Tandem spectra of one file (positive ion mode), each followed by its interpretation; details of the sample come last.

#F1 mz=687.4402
Large [> 50 %] at m/z 86.0965 [C5H12N+].
Medium [15–50 %] at m/z 242.1493 [C11H20N3O3+],147.1129 [C6H15N2O2+],72.0810 [C4H10N+],70.0656 [C4H8N+],687.4392 [C31H59N8O9+ (precursor)].
Small [≤ 15 %] at m/z 173.1284 [C8H17N2O2+],84.0810 [C5H10N+],130.0862 [C6H12NO2+],129.1022 [C6H13N2O+],347.2298,424.2572,246.1817 [C11H24N3O3+],84.0448 [C4H6NO+],311.1707,184.0718 [C7H10N3O3+],228.1337 [C10H18N3O3+],215.1379,197.1283 [C10H17N2O2+],306.0810,110.0716 [C5H8N3+],442.2642.
Result: Likely formula C31H58N8O9 ([M+H]+, ion C31H59N8O9+). tR 107 s.
Possible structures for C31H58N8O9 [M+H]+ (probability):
CCC(C)C(N)C(=O)NC(CCC(N)=O)C(=O)NC(C(=O)NC(C(=O)NC(C(=O)NC(CCCCN)C(=O)O)C(C)C)C(C)O)C(C)C (in silico) (10%)
none of these (90%)

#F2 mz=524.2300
Large [> 50 %] at m/z 221.1292 [C12H17N2O2+].
Medium [15–50 %] at m/z 90.0550 [C3H8NO2+],120.0807 [C8H10N+],258.1083 [C10H16N3O5+],70.0654 [C4H8N+].
Small [≤ 15 %] at m/z 84.0446 [C4H6NO+],101.0712 [C4H9N2O+],249.1242 [C13H17N2O3+],147.0764 [C5H11N2O3+],84.0808 [C5H10N+],86.0965 [C5H12N+],136.0753 [C8H10NO+],74.0603 [C3H8NO+],102.0548 [C4H8NO2+],176.1067 [C11H14NO+],510.9740,130.0865 [C6H12NO2+],72.0809 [C4H10N+],130.0493 [C5H8NO3+],358.0621 [C11H12N5O9+],126.0545 [C6H8NO2+].
Result: Likely formula C23H33N5O9 ([M+H]+, ion C23H34N5O9+). Likely class: Polypeptides. tR 88 s.
Possible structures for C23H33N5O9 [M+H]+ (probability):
CC(NC(=O)CNC(=O)C(CCC(=O)O)NC(=O)C(Cc1ccccc1)NC(=O)C(N)C(C)O)C(=O)O (in silico) (14%)
none of these (86%)

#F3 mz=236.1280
Large [> 50 %] at m/z 190.1229 [C12H16NO+ loss of CH2O2],166.0865 [C9H12NO2+ loss of C4H6O],120.0810 [C8H10N+],213.9229,236.1282 [C13H18NO3+ (precursor)],86.0966 [C5H12N+].
Medium [15–50 %] at m/z 84.0810 [C5H10N+],183.9127,201.9228,90.9767,55.9350,70.0656 [C4H8N+],72.0811 [C4H10N+],129.1021,130.0863 [C6H12NO2+].
Small [≤ 15 %] at m/z 147.1130,149.0600 [C9H9O2+ loss of C4H9NO],177.0545 [C10H9O3+ loss of C3H9N],153.0916 [C9H13O2+ loss of C4H5NO],148.1116 [C10H14N+ loss of C3H4O3],203.9378,119.0729.
Result: Likely formula C13H17NO3 ([M+H]+, ion C13H18NO3+). Likely class: Carboxylic acids and derivatives. tR 62 s.
Possible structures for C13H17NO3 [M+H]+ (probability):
2-(2-methylpropanoylamino)-3-phenylpropanoic acid, CC(C)C(=O)NC(Cc1ccccc1)C(=O)O (8%)
CC(=O)C(C)NC(Cc1ccccc1)C(=O)O (in silico) (6%)
Phe-C4:0, CCCC(=O)NC(Cc1ccccc1)C(=O)O (5%)
none of these (81%)

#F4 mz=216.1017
Large [> 50 %] at m/z 121.0649 [C8H9O+ loss of C5H5NO].
Medium [15–50 %] at m/z 96.0444 [C5H6NO+],86.0965,216.1019 [C13H14NO2+ (precursor)],84.0810 [C5H10N+],170.0811,157.0266.
Small [≤ 15 %] at m/z 70.0656 [C4H8N+],155.0700,104.0342,72.0812,122.0683,84.9599,198.0765,114.0373,93.0700 [C7H9+],151.0751 [C9H11O2+ loss of C4H3N],142.0858,181.0857,107.0495,111.0442,130.0862.
Result: The ion is C13H14NO2+. tR 44 s.

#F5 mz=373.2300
Large [> 50 %] at m/z 86.0966 [C5H12N+],84.0810 [C5H10N+],140.0683.
Medium [15–50 %] at m/z 72.0812 [C4H10N+],355.2239 [C18H31N2O5+ loss of H2O],130.0863 [C6H12NO2+],70.0655 [C4H8N+],147.1128 [C6H15N2O2+],116.0706 [C5H10NO2+].
Small [≤ 15 %] at m/z 120.0810 [C8H10N+],373.2276,132.1021 [C6H14NO2+],82.0653 [C5H8N+],215.1397 [C10H19N2O3+],110.0713,143.1180 [C7H15N2O+],309.2159 [C17H29N2O3+ loss of CH2O2 + H2O],84.0446 [C4H6NO+],157.1339 [C8H17N2O+],129.1021 [C6H13N2O+],122.0602 [C7H8NO+],74.0604 [C3H8NO+].
Result: Likely formula C18H32N2O6 ([M+H]+, ion C18H33N2O6+). Likely class: Carboxylic acids and derivatives. tR 143 s.

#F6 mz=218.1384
Large [> 50 %] at m/z 154.1228 [C9H16NO+ loss of CH2O2 + H2O],172.1333 [C9H18NO2+ loss of CH2O2].
Medium [15–50 %] at m/z 86.0966 [C5H12N+],194.9436,109.1016 [C8H13+].
Small [≤ 15 %] at m/z 218.1389 [C10H20NO4+ (precursor)],155.1261,173.1369,120.0809 [C8H10N+ loss of C2H10O4],200.1284 [C10H18NO3+ loss of H2O],88.0394 [C3H6NO2+],69.0702 [C5H9+],137.0961 [C9H13O+ loss of CH7NO3],84.0807 [C5H10N+],93.0697,172.9528.
Result: The ion is C10H20NO4+. Likely class: Carboxylic acids and derivatives. tR 69 s.

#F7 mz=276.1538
Large [> 50 %] at m/z 86.0966 [C5H12N+],84.0810 [C5H10N+],132.1021 [C6H14NO2+].
Medium [15–50 %] at m/z 70.0656 [C4H8N+],72.0811 [C4H10N+],145.0609 [C5H9N2O3+],117.0660 [C4H9N2O2+],120.0810 [C8H10N+],60.0450 [C2H6NO+],214.1075 [C10H16NO4+ loss of CH6N2O],116.0707 [C5H10NO2+],99.0554 [C4H7N2O+],129.1025 [C6H13N2O+],84.0446 [C4H6NO+],130.0862 [C6H12NO2+].
Small [≤ 15 %] at m/z 136.0761 [C8H10NO+],74.0603 [C3H8NO+],130.0501 [C5H8NO3+],112.0760 [C6H10NO+],112.0390 [C5H6NO2+],257.1401,132.0651 [C5H10NO3+].
Result: Likely formula C11H21N3O5 ([M+H]+, ion C11H22N3O5+). Likely class: Carboxylic acids and derivatives. tR 39 s.

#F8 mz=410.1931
Large [> 50 %] at m/z 72.0811 [C4H10N+],201.1234 [C9H17N2O3+].
Medium [15–50 %] at m/z 229.1179 [C10H17N2O4+],86.0966 [C5H12N+],70.0655 [C4H8N+],136.0761 [C8H10NO+],120.0811 [C8H10N+].
Small [≤ 15 %] at m/z 84.0812 [C5H10N+],293.1134 [C14H17N2O5+],102.0550 [C4H8NO2+],84.0446 [C4H6NO+],393.2420,247.1082 [C13H15N2O3+],215.1398 [C10H19N2O3+],182.0804 [C9H12NO3+],110.0720 [C5H8N3+],129.8998,104.0531,56.0501 [C3H6N+],68.9345,66.0454.
Result: Likely formula C19H27N3O7 ([M+H]+, ion C19H28N3O7+). Likely class: Polypeptides. tR 78 s.
Possible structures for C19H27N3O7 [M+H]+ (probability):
Val-Glu-Tyr, CC(C)C(N)C(=O)NC(CCC(=O)O)C(=O)NC(Cc1ccc(O)cc1)C(=O)O (48%)
Glu-Val-Tyr, CC(C)C(NC(=O)C(N)CCC(=O)O)C(=O)NC(Cc1ccc(O)cc1)C(=O)O (8%)
none of these (44%)

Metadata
Source: Mus musculus
MS platform: Q Exactive
Preparation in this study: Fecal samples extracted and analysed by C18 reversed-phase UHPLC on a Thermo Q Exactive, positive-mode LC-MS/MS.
Sample metadata: latitude and longitude as deposited: 42.06 N, 87.67 W; strain: C57BL/6N; method: C18 RP UHPLC, Q Exactive, positive mode; material: feces; medium: regular chow diet; time: day 2 of sleep disruption; treatment: control (no sleep disruption)
Dataset: ONR MouseStudy
